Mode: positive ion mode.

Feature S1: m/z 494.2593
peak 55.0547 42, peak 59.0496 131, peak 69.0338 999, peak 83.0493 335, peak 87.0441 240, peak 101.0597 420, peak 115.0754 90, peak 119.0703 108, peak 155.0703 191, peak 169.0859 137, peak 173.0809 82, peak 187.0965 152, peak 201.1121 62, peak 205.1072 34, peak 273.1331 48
Likely formula C22H36O11 ([M+NH4]+, ion C22H40NO11+). Likely class: Carboxylic acids and derivatives. Confidence 0.99. Retention time: 3.6 min.

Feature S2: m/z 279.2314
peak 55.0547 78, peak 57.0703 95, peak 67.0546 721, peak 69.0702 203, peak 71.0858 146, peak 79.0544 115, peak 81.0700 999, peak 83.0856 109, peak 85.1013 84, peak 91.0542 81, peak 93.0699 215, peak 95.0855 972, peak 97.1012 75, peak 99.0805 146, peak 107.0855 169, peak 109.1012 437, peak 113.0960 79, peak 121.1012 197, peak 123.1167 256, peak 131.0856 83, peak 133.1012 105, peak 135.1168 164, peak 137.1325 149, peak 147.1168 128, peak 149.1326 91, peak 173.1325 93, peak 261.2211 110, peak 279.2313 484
Fragments: 123.1167 C9H15+, 109.1012 C8H13+, 95.0855 C7H11+, 93.0699 C7H9+, 81.0700 C6H9+, 67.0546 C5H7+. Ion formula C18H31O2+; adduct and structure open. Likely class: Fatty Acyls. Confidence 1.00. Retention time: 3.6 min.

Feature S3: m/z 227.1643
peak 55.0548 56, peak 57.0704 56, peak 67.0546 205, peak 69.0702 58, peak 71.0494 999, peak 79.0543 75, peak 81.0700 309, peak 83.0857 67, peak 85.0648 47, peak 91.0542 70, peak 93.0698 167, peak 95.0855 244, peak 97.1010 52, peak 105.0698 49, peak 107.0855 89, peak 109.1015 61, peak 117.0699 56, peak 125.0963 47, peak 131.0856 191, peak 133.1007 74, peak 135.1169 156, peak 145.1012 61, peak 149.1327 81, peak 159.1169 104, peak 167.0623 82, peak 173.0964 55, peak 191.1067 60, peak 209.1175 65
Ion formula C13H23O3+; adduct and structure open. Confidence 1.00. Retention time: 3.5 min.

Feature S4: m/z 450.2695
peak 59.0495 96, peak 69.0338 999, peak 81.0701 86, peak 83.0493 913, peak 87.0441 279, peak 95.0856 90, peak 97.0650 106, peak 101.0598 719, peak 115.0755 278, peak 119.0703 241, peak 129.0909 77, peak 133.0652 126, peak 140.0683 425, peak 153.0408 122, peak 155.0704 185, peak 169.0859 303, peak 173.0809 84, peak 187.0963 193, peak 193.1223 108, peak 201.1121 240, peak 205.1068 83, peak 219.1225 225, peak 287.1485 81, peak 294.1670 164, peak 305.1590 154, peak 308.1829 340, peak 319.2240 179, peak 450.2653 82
Likely formula C21H36O9 ([M+NH4]+, ion C21H40NO9+). Likely class: Carboxylic acids and derivatives. Confidence 0.95. Retention time: 3.6 min.

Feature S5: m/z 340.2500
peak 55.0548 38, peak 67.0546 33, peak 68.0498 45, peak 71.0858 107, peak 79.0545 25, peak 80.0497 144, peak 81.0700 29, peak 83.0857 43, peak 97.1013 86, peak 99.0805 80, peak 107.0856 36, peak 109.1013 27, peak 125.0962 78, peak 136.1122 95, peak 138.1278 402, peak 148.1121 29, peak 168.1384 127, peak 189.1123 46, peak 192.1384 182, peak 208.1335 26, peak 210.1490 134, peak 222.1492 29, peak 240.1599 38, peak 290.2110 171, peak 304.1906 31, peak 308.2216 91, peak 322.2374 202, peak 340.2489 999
Ion formula C19H34NO4+; adduct and structure open. Confidence 0.97. Retention time: 3.4 min.

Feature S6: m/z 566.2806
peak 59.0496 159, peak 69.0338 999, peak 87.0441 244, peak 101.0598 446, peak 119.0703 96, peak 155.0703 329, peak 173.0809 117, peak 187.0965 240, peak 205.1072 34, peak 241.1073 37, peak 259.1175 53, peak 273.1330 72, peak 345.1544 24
Assigned ions: 155.0703 C8H11O3+, 101.0598 C5H9O2+, 69.0338 C4H5O+. Tentative composition C25H44NO13+. Confidence 0.51. Retention time: 3.6 min.

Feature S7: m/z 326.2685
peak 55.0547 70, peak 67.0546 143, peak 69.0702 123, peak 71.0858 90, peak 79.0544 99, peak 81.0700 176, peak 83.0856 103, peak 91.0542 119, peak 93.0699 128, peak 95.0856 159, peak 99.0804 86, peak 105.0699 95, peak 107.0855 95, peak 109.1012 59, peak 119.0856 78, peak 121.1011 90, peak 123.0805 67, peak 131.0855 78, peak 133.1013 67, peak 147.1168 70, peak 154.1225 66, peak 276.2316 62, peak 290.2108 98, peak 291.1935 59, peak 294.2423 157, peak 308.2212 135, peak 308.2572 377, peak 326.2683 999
Ion formula C19H36NO3+; adduct and structure open. Possibly formed in the source. Confidence 0.99. Retention time: 3.5 min.

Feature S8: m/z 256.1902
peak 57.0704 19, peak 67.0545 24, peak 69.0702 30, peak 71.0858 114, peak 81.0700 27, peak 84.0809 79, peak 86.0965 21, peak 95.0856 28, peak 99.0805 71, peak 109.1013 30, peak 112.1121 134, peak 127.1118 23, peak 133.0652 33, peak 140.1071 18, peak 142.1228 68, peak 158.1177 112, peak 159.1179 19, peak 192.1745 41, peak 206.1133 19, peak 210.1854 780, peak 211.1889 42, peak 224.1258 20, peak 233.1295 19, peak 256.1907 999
Peaks explained: 210.1854 C13H24NO+, 158.1177 C8H16NO2+, 112.1121 C7H14N+, 71.0858 C5H11+. Likely formula C14H25NO3 ([M+H]+, ion C14H26NO3+). Confidence 0.98. Retention time: 3.7 min.

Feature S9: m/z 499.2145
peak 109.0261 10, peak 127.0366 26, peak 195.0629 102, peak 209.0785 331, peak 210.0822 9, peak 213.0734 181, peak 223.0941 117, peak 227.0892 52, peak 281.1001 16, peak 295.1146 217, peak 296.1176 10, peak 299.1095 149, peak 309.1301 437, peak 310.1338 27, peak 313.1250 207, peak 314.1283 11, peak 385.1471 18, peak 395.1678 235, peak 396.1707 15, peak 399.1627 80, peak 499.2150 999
Peaks explained: 395.1678 C18H28NaO8+, 309.1301 C14H22NaO6+, 209.0785 C9H14NaO4+. Likely formula C22H36O11 ([M+Na]+, ion C22H36NaO11+). Confidence 0.99. Retention time: 3.6 min.

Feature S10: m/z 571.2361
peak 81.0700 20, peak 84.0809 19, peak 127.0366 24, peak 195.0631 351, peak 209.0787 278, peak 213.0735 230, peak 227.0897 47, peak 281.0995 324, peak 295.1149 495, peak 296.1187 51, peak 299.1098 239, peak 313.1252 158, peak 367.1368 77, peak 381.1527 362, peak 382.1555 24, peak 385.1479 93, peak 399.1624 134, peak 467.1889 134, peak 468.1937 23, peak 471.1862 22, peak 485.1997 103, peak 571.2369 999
Main product ions: 295.1149 C13H20NaO6+, 281.0995 C12H18NaO6+, 209.0787 C9H14NaO4+, 195.0631 C8H12NaO4+. Likely formula C25H40O13 ([M+Na]+, ion C25H40NaO13+). Likely class: Carboxylic acids and derivatives. Confidence 0.96. Retention time: 3.4 min.
Chance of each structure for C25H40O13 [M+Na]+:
COC(=O)CC(C)OC(=O)CC(C)OC(=O)CC(C)OC(=O)CC(C)OC(=O)CC(C)OC(=O)CC(C)O (in silico) 18%
CCC(O)C(=O)OC(CC)C(=O)OC(CC)C(=O)OC(CC)C(=O)OC(CC)C(=O)OC(CC)C(=O)OC 4%
none of these 78%

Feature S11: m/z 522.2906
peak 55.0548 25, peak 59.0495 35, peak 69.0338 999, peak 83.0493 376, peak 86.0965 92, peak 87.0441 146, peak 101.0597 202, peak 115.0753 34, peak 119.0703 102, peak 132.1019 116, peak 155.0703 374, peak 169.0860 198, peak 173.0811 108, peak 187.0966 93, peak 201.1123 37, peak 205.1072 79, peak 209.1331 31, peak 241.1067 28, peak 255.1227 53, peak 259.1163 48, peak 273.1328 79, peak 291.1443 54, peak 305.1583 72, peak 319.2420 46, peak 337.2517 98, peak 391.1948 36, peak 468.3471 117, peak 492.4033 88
Assigned ions: 169.0860 C9H13O3+, 155.0703 C8H11O3+, 101.0597 C5H9O2+, 87.0441 C4H7O2+, 83.0493 C5H7O+, 69.0338 C4H5O+. Likely formula C24H40O11 ([M+NH4]+, ion C24H44NO11+). Likely class: Carboxylic acids and derivatives. Confidence 0.93. Retention time: 3.6 min.

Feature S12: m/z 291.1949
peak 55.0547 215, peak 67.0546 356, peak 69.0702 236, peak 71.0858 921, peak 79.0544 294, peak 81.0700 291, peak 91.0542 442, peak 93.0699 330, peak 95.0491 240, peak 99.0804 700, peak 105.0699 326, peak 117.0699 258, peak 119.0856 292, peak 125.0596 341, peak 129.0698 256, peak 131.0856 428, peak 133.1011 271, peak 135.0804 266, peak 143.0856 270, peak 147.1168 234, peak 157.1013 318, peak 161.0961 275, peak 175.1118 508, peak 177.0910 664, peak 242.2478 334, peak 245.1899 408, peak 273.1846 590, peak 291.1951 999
Ion formula C18H27O3+; adduct and structure open. Confidence 0.99. Retention time: 3.5 min.

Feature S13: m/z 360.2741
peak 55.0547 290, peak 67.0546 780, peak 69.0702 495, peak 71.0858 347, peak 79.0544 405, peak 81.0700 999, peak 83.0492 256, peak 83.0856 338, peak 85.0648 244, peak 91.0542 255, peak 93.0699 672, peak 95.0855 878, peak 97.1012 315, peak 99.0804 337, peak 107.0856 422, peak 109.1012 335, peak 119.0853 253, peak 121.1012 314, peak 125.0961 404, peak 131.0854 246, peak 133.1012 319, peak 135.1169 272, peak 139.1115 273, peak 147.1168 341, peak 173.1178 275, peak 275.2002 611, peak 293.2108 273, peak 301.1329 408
Fragments: 95.0855 C7H11+, 93.0699 C7H9+, 81.0700 C6H9+, 67.0546 C5H7+. Likely formula C19H34O5 ([M+NH4]+, ion C19H38NO5+). Likely class: Fatty Acyls. Confidence 0.98. Retention time: 3.7 min.

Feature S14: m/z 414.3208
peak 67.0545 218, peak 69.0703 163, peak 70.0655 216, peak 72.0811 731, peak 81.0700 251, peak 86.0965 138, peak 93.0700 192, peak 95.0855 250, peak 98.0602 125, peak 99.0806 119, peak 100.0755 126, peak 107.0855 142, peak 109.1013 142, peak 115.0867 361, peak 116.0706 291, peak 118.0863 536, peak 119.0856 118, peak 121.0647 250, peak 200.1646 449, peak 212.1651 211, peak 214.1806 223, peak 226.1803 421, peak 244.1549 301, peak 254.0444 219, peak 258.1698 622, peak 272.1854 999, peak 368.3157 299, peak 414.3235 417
Fragments: 272.1854 C14H26NO4+, 72.0811 C4H10N+. Likely formula C23H43NO5 ([M+H]+, ion C23H44NO5+). Confidence 0.76. Retention time: 3.5 min.

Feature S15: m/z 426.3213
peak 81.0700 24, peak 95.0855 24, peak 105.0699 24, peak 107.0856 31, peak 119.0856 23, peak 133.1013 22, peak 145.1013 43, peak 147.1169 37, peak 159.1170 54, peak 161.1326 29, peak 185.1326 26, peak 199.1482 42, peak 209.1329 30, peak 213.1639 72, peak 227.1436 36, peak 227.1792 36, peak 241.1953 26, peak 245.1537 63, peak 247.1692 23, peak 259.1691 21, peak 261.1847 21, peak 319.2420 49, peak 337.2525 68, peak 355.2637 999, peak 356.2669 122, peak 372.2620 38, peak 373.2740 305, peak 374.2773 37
[M+NH4]+, C24H40O5, CC(CCC(=O)O)C1CCC2C3C(O)CC4CC(O)CCC4(C)C3CC(O)C12C, cholic acid [level 2]. Retention time: 3.4 min.

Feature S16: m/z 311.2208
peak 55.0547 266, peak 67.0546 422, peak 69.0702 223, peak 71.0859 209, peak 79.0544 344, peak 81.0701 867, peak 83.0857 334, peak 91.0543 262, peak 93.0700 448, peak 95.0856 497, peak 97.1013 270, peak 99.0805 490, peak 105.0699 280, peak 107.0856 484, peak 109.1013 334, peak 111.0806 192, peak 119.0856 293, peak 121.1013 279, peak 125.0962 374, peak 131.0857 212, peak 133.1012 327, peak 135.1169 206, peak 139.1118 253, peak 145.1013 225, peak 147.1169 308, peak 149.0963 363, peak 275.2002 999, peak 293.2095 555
Ion formula C18H31O4+; adduct and structure open. Confidence 1.00. Retention time: 3.4 min.

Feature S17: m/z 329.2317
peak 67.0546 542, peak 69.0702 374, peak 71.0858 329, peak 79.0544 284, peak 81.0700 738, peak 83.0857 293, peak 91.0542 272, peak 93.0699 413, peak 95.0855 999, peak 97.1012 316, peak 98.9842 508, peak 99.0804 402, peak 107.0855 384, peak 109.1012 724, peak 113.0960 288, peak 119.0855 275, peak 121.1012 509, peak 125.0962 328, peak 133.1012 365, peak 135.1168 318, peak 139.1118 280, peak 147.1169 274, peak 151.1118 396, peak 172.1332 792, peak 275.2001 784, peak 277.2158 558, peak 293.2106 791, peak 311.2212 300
Ion formula C18H33O5+; adduct and structure open. Likely class: Fatty Acyls. Confidence 1.00. Retention time: 3.7 min.

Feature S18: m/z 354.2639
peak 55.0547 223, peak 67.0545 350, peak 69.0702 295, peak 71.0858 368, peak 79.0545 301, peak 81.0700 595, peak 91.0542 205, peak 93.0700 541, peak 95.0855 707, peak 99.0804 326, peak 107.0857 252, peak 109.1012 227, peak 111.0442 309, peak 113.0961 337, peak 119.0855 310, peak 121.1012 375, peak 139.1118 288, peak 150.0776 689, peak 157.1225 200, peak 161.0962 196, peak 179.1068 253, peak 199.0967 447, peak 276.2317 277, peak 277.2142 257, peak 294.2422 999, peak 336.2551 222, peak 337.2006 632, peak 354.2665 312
Ion formula C20H36NO4+; adduct and structure open. Confidence 1.00. Retention time: 3.5 min.

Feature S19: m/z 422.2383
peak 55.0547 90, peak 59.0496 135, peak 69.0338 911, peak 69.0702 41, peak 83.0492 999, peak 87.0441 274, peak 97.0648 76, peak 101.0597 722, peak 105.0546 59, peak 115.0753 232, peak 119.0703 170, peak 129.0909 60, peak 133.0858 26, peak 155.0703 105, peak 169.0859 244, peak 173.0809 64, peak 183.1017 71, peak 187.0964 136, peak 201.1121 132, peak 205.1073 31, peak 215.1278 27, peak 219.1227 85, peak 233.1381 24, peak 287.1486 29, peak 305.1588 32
Likely formula C19H32O9 ([M+NH4]+, ion C19H36NO9+). Confidence 0.97. Retention time: 3.6 min.

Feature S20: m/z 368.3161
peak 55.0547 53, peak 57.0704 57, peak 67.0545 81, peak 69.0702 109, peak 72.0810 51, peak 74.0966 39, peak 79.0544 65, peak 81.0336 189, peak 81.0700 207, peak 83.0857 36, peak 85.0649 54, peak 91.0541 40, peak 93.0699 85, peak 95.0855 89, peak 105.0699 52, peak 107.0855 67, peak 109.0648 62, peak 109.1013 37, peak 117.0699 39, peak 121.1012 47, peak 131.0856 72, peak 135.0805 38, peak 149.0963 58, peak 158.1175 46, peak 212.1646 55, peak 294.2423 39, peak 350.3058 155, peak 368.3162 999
Peaks explained: 350.3058 C22H40NO2+, 81.0700 C6H9+, 81.0336 C5H5O+. Ion formula C22H42NO3+; adduct and structure open. Confidence 0.97. Co-elutes with S14, which gives this ion as a fragment: possibly formed in the source. Retention time: 3.5 min.

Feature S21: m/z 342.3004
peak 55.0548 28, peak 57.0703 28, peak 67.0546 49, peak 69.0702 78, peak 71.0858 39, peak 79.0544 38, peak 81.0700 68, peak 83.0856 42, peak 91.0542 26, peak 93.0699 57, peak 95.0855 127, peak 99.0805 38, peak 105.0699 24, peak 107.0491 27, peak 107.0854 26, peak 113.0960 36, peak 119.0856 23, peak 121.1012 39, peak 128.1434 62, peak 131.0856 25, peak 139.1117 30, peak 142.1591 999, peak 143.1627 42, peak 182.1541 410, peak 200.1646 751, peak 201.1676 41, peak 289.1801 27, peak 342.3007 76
Tentative composition C20H40NO3+. Confidence 0.53. Retention time: 3.5 min.

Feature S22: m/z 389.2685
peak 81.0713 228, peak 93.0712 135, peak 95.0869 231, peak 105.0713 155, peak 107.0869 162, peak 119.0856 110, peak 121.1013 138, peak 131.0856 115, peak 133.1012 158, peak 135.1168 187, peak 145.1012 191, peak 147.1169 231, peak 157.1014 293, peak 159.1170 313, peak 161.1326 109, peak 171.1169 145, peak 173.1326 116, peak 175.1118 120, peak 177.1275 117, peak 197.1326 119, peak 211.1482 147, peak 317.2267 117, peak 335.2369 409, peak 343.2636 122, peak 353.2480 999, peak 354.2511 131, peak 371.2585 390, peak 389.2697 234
Assigned ions: 371.2585 C24H35O3+, 353.2480 C24H33O2+, 335.2369 C24H31O+. Ion formula C24H37O4+; adduct and structure open. Confidence 1.00. Retention time: 3.4 min.

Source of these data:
Source given for the study: environmental samples
Acquired on: Q Exactive
Preparation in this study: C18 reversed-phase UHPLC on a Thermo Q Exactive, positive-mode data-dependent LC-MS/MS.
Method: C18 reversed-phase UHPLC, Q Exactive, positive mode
Dataset: EMP 500 Metabolomics
Repository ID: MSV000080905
